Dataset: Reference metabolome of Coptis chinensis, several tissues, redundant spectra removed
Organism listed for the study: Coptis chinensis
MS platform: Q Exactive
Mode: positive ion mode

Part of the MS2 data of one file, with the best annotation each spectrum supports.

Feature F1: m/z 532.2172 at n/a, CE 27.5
53.0396 / 4 = C4H5+; 69.0344 / 6 = C4H5O+; 81.0343 / 9 = C5H5O+; 85.0291 / 9 = C4H5O2+; 97.0290 / 5 = C5H5O2+
99.0446 / 56 = C5H7O2+; 107.0495 / 52 = C7H7O+; 109.0290 / 2 = C6H5O2+; 121.0651 / 2 = C8H9O+; 123.0440 / 9 = C7H7O2+
127.0393 / 3 = C6H7O3+; 143.0493 / 5 = C10H7O+; 145.0651 / 8 = C10H9O+; 149.0599 / 3 = C9H9O2+; 161.0597 / 24 = C10H9O2+
164.0708 / 4 = C9H10NO2+; 237.0915 / 4 = C16H13O2+; 255.1013 / 29 = C16H15O3+; 272.1280 / 16 = C16H18NO3+; 532.2181 / 100 = C27H34NO10+ (precursor)
Call: Composition C27H34NO10+; not identified further. (p = 0.95)

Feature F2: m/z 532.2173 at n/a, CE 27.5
53.0395 / 3 = C4H5+; 69.0343 / 5 = C4H5O+; 81.0341 / 10 = C5H5O+; 85.0290 / 6 = C4H5O2+; 97.0290 / 4 = C5H5O2+
99.0445 / 50 = C5H7O2+; 107.0495 / 46 = C7H7O+; 109.0287 / 2; 123.0442 / 6 = C7H7O2+; 127.0396 / 4 = C6H7O3+
143.0497 / 4 = C10H7O+; 145.0650 / 5 = C10H9O+; 161.0597 / 20 = C10H9O2+; 164.0708 / 4 = C9H10NO2+; 237.0916 / 2
255.1010 / 28 = C16H15O3+; 272.1275 / 17 = C16H18NO3+; 532.2175 / 100 = C27H34NO10+ (precursor)
Call: Composition C27H34NO10+; not identified further. (p = 0.95)

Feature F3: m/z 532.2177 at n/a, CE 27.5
53.0395 / 4 = C4H5+; 69.0343 / 6 = C4H5O+; 71.0500 / 2; 81.0344 / 8 = C5H5O+; 85.0291 / 8 = C4H5O2+
97.0290 / 5 = C5H5O2+; 99.0446 / 48 = C5H7O2+; 107.0497 / 47 = C7H7O+; 109.0290 / 2 = C6H5O2+; 123.0442 / 6 = C7H7O2+
127.0393 / 2 = C6H7O3+; 143.0494 / 4 = C10H7O+; 145.0653 / 6 = C10H9O+; 149.0598 / 1; 161.0598 / 22 = C10H9O2+
164.0711 / 2 = C9H10NO2+; 237.0909 / 4 = C16H13O2+; 255.1014 / 26 = C16H15O3+; 272.1278 / 18 = C16H18NO3+; 532.2184 / 100 = C27H34NO10+ (precursor)
Call: Composition C27H34NO10+; not identified further. (p = 0.95)

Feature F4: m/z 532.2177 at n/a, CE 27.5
53.0396 / 3; 69.0343 / 6 = C4H5O+; 81.0343 / 13 = C5H5O+; 85.0290 / 6 = C4H5O2+; 97.0288 / 6 = C5H5O2+
99.0446 / 56 = C5H7O2+; 107.0496 / 71 = C7H7O+; 109.0290 / 3 = C6H5O2+; 121.0651 / 4 = C8H9O+; 123.0442 / 11 = C7H7O2+
127.0393 / 4 = C6H7O3+; 143.0493 / 7 = C10H7O+; 145.0648 / 10 = C10H9O+; 161.0597 / 26 = C10H9O2+; 164.0709 / 3 = C9H10NO2+
237.0918 / 4 = C16H13O2+; 255.1015 / 39 = C16H15O3+; 272.1278 / 21 = C16H18NO3+; 532.2188 / 100 = C27H34NO10+ (precursor)
Call: Composition C27H34NO10+; not identified further. (p = 0.95)

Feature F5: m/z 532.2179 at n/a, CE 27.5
53.0396 / 5 = C4H5+; 69.0343 / 5 = C4H5O+; 81.0342 / 9 = C5H5O+; 85.0290 / 9 = C4H5O2+; 97.0293 / 5 = C5H5O2+
99.0446 / 57 = C5H7O2+; 107.0496 / 48 = C7H7O+; 109.0287 / 4 = C6H5O2+; 123.0442 / 9 = C7H7O2+; 127.0390 / 4 = C6H7O3+
143.0492 / 6 = C10H7O+; 145.0652 / 7 = C10H9O+; 161.0596 / 19 = C10H9O2+; 164.0707 / 5 = C9H10NO2+; 255.1015 / 33 = C16H15O3+
272.1278 / 16 = C16H18NO3+; 532.2178 / 100 = C27H34NO10+ (precursor)
Call: Composition C27H34NO10+; not identified further. (p = 0.95)

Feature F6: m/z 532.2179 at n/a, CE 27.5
53.0396 / 5 = C4H5+; 69.0343 / 5 = C4H5O+; 81.0342 / 9 = C5H5O+; 85.0290 / 9 = C4H5O2+; 97.0293 / 5 = C5H5O2+
99.0446 / 57 = C5H7O2+; 107.0496 / 48 = C7H7O+; 109.0287 / 4 = C6H5O2+; 123.0442 / 9 = C7H7O2+; 127.0390 / 4 = C6H7O3+
143.0492 / 6 = C10H7O+; 145.0652 / 7 = C10H9O+; 161.0596 / 19 = C10H9O2+; 164.0707 / 5 = C9H10NO2+; 255.1015 / 33 = C16H15O3+
272.1278 / 16 = C16H18NO3+; 532.2178 / 100 = C27H34NO10+ (precursor)
Call: Composition C27H34NO10+; not identified further. (p = 0.95)

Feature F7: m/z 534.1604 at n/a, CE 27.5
162.0553 / 5 = C9H8NO2+; 165.0548 / 8 = C9H9O3+; 326.1032 / 6 = C18H16NO5+; 339.0739 / 10; 354.0971 / 100 = C19H16NO6+
372.1077 / 59 = C19H18NO7+; 372.1820 / 4; 534.1583 / 11 = C25H28NO12+ (precursor)
Call: Composition C25H28NO12+; not identified further. (p = 0.98)

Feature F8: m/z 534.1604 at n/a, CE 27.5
162.0553 / 5 = C9H8NO2+; 165.0548 / 8 = C9H9O3+; 326.1032 / 6 = C18H16NO5+; 339.0739 / 10; 354.0971 / 100 = C19H16NO6+
372.1077 / 59 = C19H18NO7+; 372.1820 / 4; 534.1583 / 11 = C25H28NO12+ (precursor)
Call: Composition C25H28NO12+; not identified further. (p = 0.98)

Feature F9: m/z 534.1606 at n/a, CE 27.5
85.0290 / 3; 119.0495 / 5 = C8H7O+; 137.0600 / 10 = C8H9O2+; 147.0441 / 4 = C9H7O2+; 165.0538 / 5 = C9H9O3+
166.0727 / 5; 166.0863 / 14 = C9H12NO2+; 175.0390 / 21 = C10H7O3+; 177.0546 / 5 = C10H9O3+; 196.0971 / 4
207.0654 / 27 = C11H11O4+; 208.0603 / 4; 324.0507 / 5 = C17H10NO6+; 326.1013 / 14 = C18H16NO5+; 339.0734 / 23 = C18H13NO6+•
344.1117 / 3; 354.0968 / 34 = C19H16NO6+; 372.1075 / 100 = C19H18NO7+
Call: Ion C25H28NO12+, likely [M+H]+ of C25H27NO12; structure open. (p = 0.92)

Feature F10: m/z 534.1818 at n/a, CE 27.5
55.0551 / 7 = C4H7+; 67.0550 / 6 = C5H7+; 69.0344 / 18 = C4H5O+; 81.0344 / 16 = C5H5O+; 83.0499 / 59 = C5H7O+
85.0292 / 17 = C4H5O2+; 93.0341 / 14 = C6H5O+; 97.0290 / 29 = C5H5O2+; 99.0445 / 6 = C5H7O2+; 109.0288 / 17 = C6H5O2+
111.0445 / 46 = C6H7O2+; 121.0289 / 20 = C7H5O2+; 127.0394 / 22 = C6H7O3+; 139.0391 / 100 = C7H7O3+; 145.0497 / 8 = C6H9O4+
157.0497 / 25 = C7H9O4+; 255.0872 / 12 = C12H15O6+; 283.0817 / 13 = C13H15O7+; 301.0923 / 38 = C13H17O8+; 319.1032 / 37 = C13H19O9+
534.1864 / 7 = C22H32NO14+ (precursor)
Call: Ion C22H32NO14+, likely [M+NH4]+ of C22H28O14; structure open. (p = 0.96)

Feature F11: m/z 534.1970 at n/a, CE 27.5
58.0661 / 8 = C3H8N+; 81.0344 / 6 = C5H5O+; 85.0291 / 5 = C4H5O2+; 91.0548 / 4; 107.0496 / 10 = C7H7O+
109.0288 / 6 = C6H5O2+; 119.0496 / 13 = C8H7O+; 121.0652 / 4; 137.0598 / 9 = C8H9O2+; 143.0491 / 4
145.0290 / 11 = C9H5O2+; 147.0441 / 22 = C9H7O2+; 149.0600 / 7 = C9H9O2+; 161.0597 / 5 = C10H9O2+; 164.0703 / 7 = C9H10NO2+
166.0864 / 58 = C9H12NO2+; 175.0390 / 79 = C10H7O3+; 177.0545 / 24 = C10H9O3+; 178.0865 / 11 = C10H12NO2+; 179.0705 / 4
196.0970 / 13 = C10H14NO3+; 207.0652 / 100 = C11H11O4+; 255.1013 / 6 = C16H15O3+; 286.1431 / 14 = C17H20NO3+; 369.1189 / 4
534.1962 / 90 = C26H32NO11+ (precursor)
Call: Composition C26H32NO11+; not identified further. (p = 0.96)

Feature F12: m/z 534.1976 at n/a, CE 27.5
81.0343 / 5 = C5H5O+; 91.0549 / 4 = C7H7+; 109.0291 / 5 = C6H5O2+; 119.0495 / 14 = C8H7O+; 121.0654 / 5 = C8H9O+
137.0599 / 13 = C8H9O2+; 145.0291 / 5 = C9H5O2+; 147.0442 / 20 = C9H7O2+; 149.0599 / 8 = C9H9O2+; 164.0711 / 7 = C9H10NO2+
166.0728 / 13; 166.0859 / 58 = C9H12NO2+; 175.0390 / 77 = C10H7O3+; 177.0548 / 17 = C10H9O3+; 178.0868 / 6 = C10H12NO2+
196.0979 / 6 = C10H14NO3+; 207.0652 / 100 = C11H11O4+; 326.1049 / 6; 339.0721 / 11 = C15H15O9+; 354.0966 / 20 = C19H16NO6+
369.1201 / 5; 372.1072 / 43 = C19H18NO7+; 534.1984 / 66 = C26H32NO11+ (precursor)
Call: Composition C26H32NO11+; not identified further. (p = 0.96)
